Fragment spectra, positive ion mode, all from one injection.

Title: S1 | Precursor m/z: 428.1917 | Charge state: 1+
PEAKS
	mz 79.054 intensity 43 "C6H7+"
	mz 93.070 intensity 64 "C7H9+"
	mz 121.065 intensity 100 "C8H9O+"
	mz 139.076 intensity 19 "C8H11O2+"
	mz 231.079 intensity 61
	mz 347.149 intensity 26 "C19H23O6+ (CH7NO3 lost)"
	mz 365.159 intensity 20 "C19H25O7+ (CH5NO2 lost)"
	mz 375.144 intensity 28 "C20H23O7+ (2 H2O + NH3 lost)"
	mz 393.154 intensity 43 "C20H25O8+ (H2O + NH3 lost)"
	mz 411.166 intensity 21 "C20H27O9+ (NH3 lost)"
Call: Ion C20H30NO9+, likely [M+NH4]+ of C20H26O9; structure open. Estimated probability 0.99. Retention time: 323 s.

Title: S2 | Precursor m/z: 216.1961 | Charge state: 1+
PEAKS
	mz 104.071 intensity 21 "C4H10NO2+ (C8H16 lost)"
	mz 142.159 intensity 69 "C9H20N+ (C3H6O2 lost)"
	mz 216.196 intensity 100 "C12H26NO2+ precursor"
Call: Ion C12H26NO2+, likely [M+H]+ of C12H25NO2; structure open. Class: Carboxylic acids and derivatives. Estimated probability 0.99. Retention time: 325 s.

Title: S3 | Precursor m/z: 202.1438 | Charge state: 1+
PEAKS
	mz 83.086 intensity 11 "C6H11+ (C4H9NO3 lost)"
	mz 97.101 intensity 34 "C7H13+ (C3H7NO3 lost)"
	mz 107.086 intensity 32 "C8H11+ (C2H9NO3 lost)"
	mz 124.112 intensity 9 "C8H14N+ (C2H6O3 lost)"
	mz 125.096 intensity 47 "C8H13O+ (C2H7NO2 lost)"
	mz 135.081 intensity 25 "C9H11O+ (CH9NO2 lost)"
	mz 142.123 intensity 14 "C8H16NO+ (C2H4O2 lost)"
	mz 152.107 intensity 14 "C9H14NO+ (CH6O2 lost)"
	mz 153.091 intensity 21 "C9H13O2+ (CH7NO lost)"
	mz 170.118 intensity 100 "C9H16NO2+ (CH4O lost)"
Call: Composition C10H20NO3+; not identified further. Estimated probability 1.00. Retention time: 327 s.

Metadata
Source given for the study: Ocean Environmental Samples
Mass spectrometer: Q Exactive
Method: Q Exactive
Study: 220420 EcoHABMBARI0421 EnvMetabOrbi
